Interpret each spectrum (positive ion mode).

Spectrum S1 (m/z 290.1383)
82.0657;7 [C5H8N+] 105.0339;16 [C7H5O+] 150.0913;7 [C9H12NO+] 168.1019;100 [C9H14NO2+] 195.1017;5 [C11H15O3+] 209.1170;4 [C12H17O3+] 237.1122;10 [C13H17O4+] 255.1228;9 272.1288;5 [C16H18NO3+] 290.1387;74 [C16H20NO4+ precursor]
C16H20NO4+; most likely C16H19NO4 as [M+H]+. No structure assigned. Retention time: 4.0 min.
Candidates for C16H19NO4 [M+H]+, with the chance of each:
- 0.23 Benzoylecgonine, CN1C2CCC1C(C(=O)O)C(OC(=O)c1ccccc1)C2
- 0.77 other

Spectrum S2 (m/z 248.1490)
93.0703;12 [C7H9+] 107.0859;53 [C8H11+] 125.0962;18 [C8H13O+] 135.0805;53 [C9H11O+] 139.0753;14 [C8H11O2+] 153.0910;82 [C9H13O2+] 163.0753;24 [C10H11O2+] 167.1066;100 [C10H15O2+] 181.0858;23 [C10H13O3+] 213.1121;29 [C11H17O4+]
Composition C11H22NO5+; not identified further. Retention time: 4.3 min.

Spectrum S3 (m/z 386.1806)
87.0446;25 [C4H7O2+] 89.0602;100 [C4H9O2+] 133.0860;60 [C6H13O3+] 283.1750;81 287.1276;27 [C17H19O4+] 305.1018;23 [C16H17O6+] 305.1383;27 [C17H21O5+] 333.1333;38 [C18H21O6+] 351.1063;34 351.1439;46 [C18H23O7+]
C18H28NO8+; most likely C18H24O8 as [M+NH4]+. No structure assigned. Retention time: 4.0 min.

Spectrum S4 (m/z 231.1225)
93.0704;26 [C7H9+] 107.0859;100 [C8H11+] 111.0808;12 [C7H11O+] 125.0963;39 [C8H13O+] 135.0805;88 [C9H11O+] 139.0754;20 [C8H11O2+] 153.0910;73 [C9H13O2+] 163.0753;18 [C10H11O2+] 167.1066;53 [C10H15O2+] 181.0859;15 [C10H13O3+]
C11H19O5+; most likely C11H18O5 as [M+H]+. No structure assigned. Retention time: 4.2 min.

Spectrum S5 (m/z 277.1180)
131.1179;4 142.0499;5 [C6H8NO3+] 147.0441;7 [C9H7O2+] 172.0631;8 215.1186;17 [C13H15N2O+] 233.1284;100 [C13H17N2O2+] 245.1285;26 259.1082;67 [C14H15N2O3+] 259.1385;6 277.1173;25 [C14H17N2O4+ precursor]
C14H17N2O4+; most likely C14H16N2O4 as [M+H]+. No structure assigned. Retention time: 3.9 min.

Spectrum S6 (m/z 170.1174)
79.0548;47 [C6H7+] 83.0860;57 [C6H11+] 93.0703;20 [C7H9+] 97.1016;100 [C7H13+] 107.0858;91 [C8H11+] 124.1121;49 [C8H14N+] 125.0961;91 [C8H13O+] 135.0804;40 [C9H11O+] 142.1226;29 [C8H16NO+] 170.1174;63 [C9H16NO2+ precursor]
Composition C9H16NO2+; not identified further. Retention time: 4.0 min.

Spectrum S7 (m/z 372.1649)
89.0602;100 [C4H9O2+] 133.0860;69 [C6H13O3+] 239.1488;40 273.1123;18 [C16H17O4+] 291.1231;27 [C16H19O5+] 319.1176;27 [C17H19O6+] 319.1542;15 337.1282;45 [C17H21O7+] 355.1384;20 [C17H23O8+] 355.2320;19
C17H26NO8+; most likely C17H22O8 as [M+NH4]+. No structure assigned. Retention time: 4.2 min.

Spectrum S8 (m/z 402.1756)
257.1173;36 [C16H17O3+] 275.1281;40 [C16H19O4+] 303.1231;71 [C17H19O5+] 321.1333;77 [C17H21O6+] 331.1174;39 [C18H19O6+] 339.1443;40 [C17H23O7+] 349.1282;91 [C18H21O7+] 349.1649;34 367.1389;100 [C18H23O8+] 385.1494;31 [C18H25O9+]
C18H28NO9+; most likely C18H24O9 as [M+NH4]+. No structure assigned. Retention time: 4.4 min.

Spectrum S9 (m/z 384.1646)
234.0976;50 [C9H16NO6+] 303.1231;54 [C17H19O5+] 321.1335;44 [C17H21O6+] 326.1266;90 331.1173;53 [C18H19O6+] 331.1544;35 349.1278;100 [C18H21O7+] 349.1656;41 367.1375;68 384.1678;34 [C18H26NO8+ precursor]
Composition C18H26NO8+; not identified further. Retention time: 4.3 min.

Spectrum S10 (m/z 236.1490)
83.0497;8 [C5H7O+] 101.0601;54 [C5H9O2+] 111.0443;61 [C6H7O2+] 129.0547;99 [C6H9O3+] 147.0651;100 [C6H11O4+] 183.1013;1 201.1118;3 218.0806;1 218.1158;1
Composition C10H22NO5+; not identified further. Retention time: 4.2 min.

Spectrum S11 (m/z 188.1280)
83.0861;100 [C6H11+] 93.0704;8 [C7H9+] 97.0653;2 107.0858;19 [C8H11+] 111.0808;62 [C7H11O+] 125.0962;60 [C8H13O+] 129.0909;2 153.0910;27 [C9H13O2+] 170.0599;6 171.1015;26 [C9H15O3+]
Composition C9H18NO3+; not identified further. Retention time: 4.2 min.

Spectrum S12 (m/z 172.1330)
81.0704;6 [C6H9+] 83.0861;6 [C6H11+] 95.0860;7 [C7H11+] 109.1015;100 [C8H13+] 111.0807;5 [C7H11O+] 112.0840;4 119.0857;8 [C9H11+] 126.0995;3 137.0960;6 [C9H13O+] 155.1066;17 [C9H15O2+]
Composition C9H18NO2+; not identified further. Retention time: 4.2 min.

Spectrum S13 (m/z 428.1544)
329.1390;70 347.1125;78 [C18H19O7+] 347.1501;58 357.1336;47 365.1223;43 375.1068;63 375.1446;89 393.1176;100 [C19H21O9+] 393.1556;73 411.1206;49
C19H26NO10+; most likely C19H22O10 as [M+NH4]+. No structure assigned. Retention time: 3.9 min.

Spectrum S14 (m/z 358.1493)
259.0965;43 [C15H15O4+] 259.1328;40 277.1071;75 [C15H17O5+] 277.1430;36 295.1175;50 [C15H19O6+] 305.1019;55 [C16H17O6+] 305.1382;68 323.1122;100 [C16H19O7+] 323.1487;63 341.1223;55
C16H24NO8+; most likely C16H20O8 as [M+NH4]+. No structure assigned. Retention time: 4.1 min.

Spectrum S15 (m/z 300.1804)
219.1015;17 [C13H15O3+] 237.1117;16 [C13H17O4+] 247.0962;14 247.1330;17 [C15H19O3+] 250.0746;21 265.1074;23 265.1434;15 [C15H21O4+] 268.0855;32 268.1541;100 [C14H22NO4+] 283.1177;20
Composition C15H26NO5+; not identified further. Retention time: 4.4 min.

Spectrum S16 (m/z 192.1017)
91.0547;44 [C7H7+] 105.0702;16 [C8H9+] 119.0493;11 [C8H7O+] 129.0700;13 [C10H9+] 131.0856;20 [C10H11+] 132.0808;10 [C9H10N+] 146.0600;7 [C9H8NO+] 146.0963;10 [C10H12N+] 174.0913;70 [C11H12NO+] 192.1018;100 [C11H14NO2+ precursor]
Composition C11H14NO2+; not identified further. Retention time: 4.1 min.

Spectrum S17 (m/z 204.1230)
79.0549;9 [C6H7+] 81.0705;23 [C6H9+] 95.0860;28 [C7H11+] 105.0702;10 [C8H9+] 123.0806;100 [C8H11O+] 136.0618;3 141.0910;45 [C8H13O2+] 151.0753;39 [C9H11O2+] 169.0859;39 [C9H13O3+] 187.0965;75 [C9H15O4+]
Composition C9H18NO4+; not identified further. Retention time: 4.0 min.

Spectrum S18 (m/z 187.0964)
79.0548;17 [C6H7+] 81.0704;31 [C6H9+] 95.0860;49 [C7H11+] 105.0702;15 [C8H9+] 123.0806;100 [C8H11O+] 141.0909;23 [C8H13O2+] 151.0753;22 [C9H11O2+] 169.0861;9 [C9H13O3+] 170.0397;9 172.0995;22
Composition C9H15O4+; not identified further. Retention time: 4.0 min.

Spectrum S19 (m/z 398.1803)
271.1335;33 [C17H19O3+] 299.1285;42 [C18H19O4+] 317.1389;57 [C18H21O5+] 335.1127;32 [C17H19O7+] 335.1501;39 [C18H23O6+] 345.1338;63 [C19H21O6+] 363.1069;52 363.1446;100 [C19H23O7+] 381.1583;53 398.1846;31 [C19H28NO8+ precursor]
C19H28NO8+; most likely C19H24O8 as [M+NH4]+. No structure assigned. Retention time: 4.2 min.

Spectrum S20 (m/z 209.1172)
93.0703;58 [C7H9+] 107.0859;55 [C8H11+] 121.1014;45 [C9H13+] 135.0805;40 [C9H11O+] 135.1168;43 [C10H15+] 145.1012;71 [C11H13+] 149.0961;59 [C10H13O+] 163.1117;100 [C11H15O+] 191.1060;66 [C12H15O2+] 209.1139;46
Composition C12H17O3+; not identified further. Retention time: 4.4 min.

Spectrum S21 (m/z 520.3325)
87.0446;9 [C4H7O2+] 89.0602;100 [C4H9O2+ from *CCOCCO] 107.0704;1 131.0704;4 [C6H11O3+] 133.0860;67 [C6H13O3+ from *CCOCCOCCO] 175.0967;2 [C8H15O4+] 177.1121;15 [C8H17O4+ from *CCOCCOCCOCCO] 221.1381;3 [C10H21O5+ from *CCOCCOCCOCCOCCO] 283.1748;2 503.3062;9 [C22H47O12+]
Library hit: undecaethylene glycol; C22H46O12; [M+NH4]+; C(COCCOCCOCCOCCO)OCCOCCOCCOCCOCCOCCO. (Organic oxygen compounds / Organooxygen compounds). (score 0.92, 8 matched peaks). Retention time: 4.2 min.

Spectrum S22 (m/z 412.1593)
285.1125;32 [C17H17O4+] 313.1437;43 331.1176;58 [C18H19O6+] 331.1544;40 349.1288;43 [C18H21O7+] 359.1123;48 [C19H19O7+] 359.1497;49 377.1229;100 [C19H21O8+] 377.1613;49 395.1289;65
C19H26NO9+; most likely C19H22O9 as [M+NH4]+. No structure assigned. Retention time: 4.1 min.

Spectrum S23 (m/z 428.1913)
301.1437;42 [C18H21O4+] 329.1389;76 [C19H21O5+] 347.1125;57 [C18H19O7+] 347.1497;72 [C19H23O6+] 357.1335;52 [C20H21O6+] 365.1203;42 375.1062;51 375.1443;100 [C20H23O7+] 393.1171;80 393.1552;100 [C20H25O8+]
C20H30NO9+; most likely C20H26O9 as [M+NH4]+. No structure assigned. Retention time: 4.3 min.

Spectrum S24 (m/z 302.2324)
143.1178;3 221.1170;4 222.2216;13 [C15H28N+] 224.2008;9 [C14H26NO+] 240.2320;5 [C15H30NO+] 249.1121;6 267.1233;8 284.2219;24 [C16H30NO3+] 285.1331;3 302.2332;100 [C16H32NO4+ precursor]
Composition C16H32NO4+; not identified further. Retention time: 4.0 min.

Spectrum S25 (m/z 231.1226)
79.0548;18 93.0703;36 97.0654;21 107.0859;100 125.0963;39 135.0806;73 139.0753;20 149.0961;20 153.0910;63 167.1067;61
No annotation. Retention time: 4.3 min.

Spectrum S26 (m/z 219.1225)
83.0497;14 [C5H7O+] 101.0600;100 [C5H9O2+] 111.0443;78 [C6H7O2+] 123.0805;2 129.0546;94 [C6H9O3+] 145.1012;1 147.0651;72 [C6H11O4+] 151.0753;3
C10H19O5+; most likely C10H18O5 as [M+H]+. No structure assigned. Retention time: 4.2 min.
Candidates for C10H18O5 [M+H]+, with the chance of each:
- 0.14 6-(2-hydroxybutoxy)-6-oxohexanoic acid, CCC(O)COC(=O)CCCCC(=O)O
- 0.06 6-(3-hydroxybutoxy)-6-oxohexanoic acid, CC(O)CCOC(=O)CCCCC(=O)O
- 0.05 AA-BD linear, O=C(O)CCCCC(=O)OCCCCO
- 0.75 other

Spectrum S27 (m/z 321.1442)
122.0601;2 136.0758;2 164.0705;12 [C9H10NO2+] 182.0811;6 [C9H12NO3+] 198.0786;4 241.1334;100 [C15H17N2O+] 258.1125;3 286.1070;2 303.1305;2 304.1179;8 [C16H18NO5+]
Composition C16H21N2O5+; not identified further. Retention time: 4.3 min.
Candidates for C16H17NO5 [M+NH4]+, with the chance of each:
- 0.12 O=C(CCc1ccco1)NC(Cc1ccc(O)cc1)C(=O)O (in silico)
- 0.88 other

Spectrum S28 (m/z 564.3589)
87.0446;12 [C4H7O2+] 89.0602;100 [C4H9O2+ from *CCOCCO] 117.0911;1 [C6H13O2+] 131.0704;4 [C6H11O3+] 133.0860;63 [C6H13O3+ from *CCOCCOCCO] 175.0968;2 [C8H15O4+] 177.1122;15 [C8H17O4+ from *CCOCCOCCOCCO] 221.1383;2 [C10H21O5+ from *CCOCCOCCOCCOCCO] 283.1753;1 547.3329;6 [C24H51O13+]
C24H50O13, seen as [M+NH4]+. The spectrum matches dodecaethylene glycol, OCCOCCOCCOCCOCCOCCOCCOCCOCCOCCOCCOCCO (MSI level 2). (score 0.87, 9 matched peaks). Retention time: 4.4 min.

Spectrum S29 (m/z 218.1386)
95.0860;11 [C7H11+] 97.0652;29 [C6H9O+] 113.0964;14 [C7H13O+] 115.0756;6 [C6H11O2+] 137.0961;3 143.0704;4 [C7H11O3+] 155.1066;100 [C9H15O2+] 183.1017;1 201.1121;11 [C10H17O4+]
Composition C10H20NO4+; not identified further. Retention time: 4.4 min.

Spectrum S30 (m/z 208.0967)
84.9602;10 95.0495;5 [C6H7O+] 96.0894;3 105.0339;100 [C7H5O+] 143.9967;4 148.0753;4 162.0910;19 [C10H12NO+] 165.0741;11 190.0859;18 [C11H12NO2+] 208.0973;19 [C11H14NO3+ precursor]
C11H14NO3+; most likely C11H13NO3 as [M+H]+. No structure assigned. Retention time: 4.3 min.

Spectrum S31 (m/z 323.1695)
83.0497;7 [C5H7O+] 101.0602;6 [C5H9O2+] 111.0443;32 [C6H7O2+] 129.0548;10 [C6H9O3+] 155.0702;53 [C8H11O3+] 173.0809;59 [C8H13O4+] 199.0962;9 217.1068;100 [C10H17O5+] 261.1335;6 [C12H21O6+] 305.1432;5
Composition C14H27O8+; not identified further. Retention time: 4.2 min.

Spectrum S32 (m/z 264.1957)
91.0547;54 [C7H7+] 119.0856;1 172.1331;26 [C9H18NO2+] 218.1160;1 246.0746;1 246.1116;1 264.1957;100 [C16H26NO2+ precursor]
C16H26NO2+; most likely C16H26NO2 as [M]+. No structure assigned. Retention time: 4.3 min.
Candidates, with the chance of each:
- 0.21 COC(=O)CCCCC[N+](C)(C)Cc1ccccc1 as [M]+ (in silico)
- 0.09 methyl 6-[benzyl(ethyl)amino]hexanoate, CCN(CCCCCC(=O)OC)Cc1ccccc1 as [M+H]+
- 0.70 other

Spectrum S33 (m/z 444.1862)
99.0444;41 [C5H7O2+] 317.1389;39 [C18H21O5+] 327.1224;37 [C19H19O5+] 345.1335;78 [C19H21O6+] 363.1053;32 363.1441;79 [C19H23O7+] 373.1276;48 381.1570;35 391.1384;100 [C20H23O8+] 409.1525;83
C20H30NO10+; most likely C20H26O10 as [M+NH4]+. No structure assigned. Retention time: 4.1 min.

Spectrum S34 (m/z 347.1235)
138.0549;14 [C7H8NO2+] 166.0499;13 [C8H8NO3+] 182.0811;15 [C9H12NO3+] 226.0863;21 [C14H12NO2+] 241.0972;28 [C14H13N2O2+] 268.0969;15 [C16H14NO3+] 269.0923;13 [C15H13N2O3+] 287.1025;31 [C15H15N2O4+] 301.1180;30 [C16H17N2O4+] 347.1233;100 [C17H19N2O6+ precursor]
C17H19N2O6+; most likely C17H18N2O6 as [M+H]+. No structure assigned. Retention time: 4.1 min.

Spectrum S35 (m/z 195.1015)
85.1007;9 93.0704;9 [C7H9+] 107.0859;18 [C8H11+] 121.0651;9 [C8H9O+] 125.0962;24 [C8H13O+] 135.0805;16 [C9H11O+] 149.0962;20 [C10H13O+] 153.0910;100 [C9H13O2+] 177.0904;11 [C11H13O2+] 195.1024;31 [C11H15O3+ precursor]
Composition C11H15O3+; not identified further. Retention time: 3.9 min.

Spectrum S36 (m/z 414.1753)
287.1279;38 [C17H19O4+] 305.1383;28 [C17H21O5+] 315.1229;53 [C18H19O5+] 315.1592;29 333.1336;73 [C18H21O6+] 351.1439;40 [C18H23O7+] 361.1280;69 [C19H21O7+] 361.1655;38 379.1385;100 [C19H23O8+] 397.1479;44
C19H28NO9+; most likely C19H24O9 as [M+NH4]+. No structure assigned. Retention time: 4.4 min.

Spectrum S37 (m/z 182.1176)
94.0656;3 108.0814;3 122.0965;3 124.0759;13 [C7H10NO+] 136.0757;10 [C8H10NO+] 136.1120;16 [C9H14N+] 146.0962;5 [C10H12N+] 164.0703;9 164.1069;100 [C10H14NO+] 182.1175;95 [C10H16NO2+ precursor]
C10H16NO2+; most likely C10H15NO2 as [M+H]+. No structure assigned. Retention time: 4.3 min.

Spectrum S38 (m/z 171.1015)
79.0549;8 [C6H7+] 83.0861;100 [C6H11+] 93.0704;29 [C7H9+] 95.0497;6 [C6H7O+] 100.1125;41 107.0859;54 [C8H11+] 111.0807;53 [C7H11O+] 125.0962;63 [C8H13O+] 153.0910;19 [C9H13O2+] 171.1015;12 [C9H15O3+ precursor]
C9H15O3+; most likely C9H14O3 as [M+H]+. No structure assigned. Class: Lactones. Retention time: 4.1 min.

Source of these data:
Source given for the study: environmental samples
Mass spectrometer: Q Exactive
Preparation in this study: Seawater (400 mL) solid phase extraction on PPL cartridges, eluted with 100% methanol; reverse phase C18 LC-MS/MS on Q Exactive.
Material: seawater dissolved organic matter
Depth (m): 15
Method: C18 reverse phase, Q Exactive
Setting: nearshore
Extract: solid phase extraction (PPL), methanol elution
Study: DOM samples from Aruba 2019
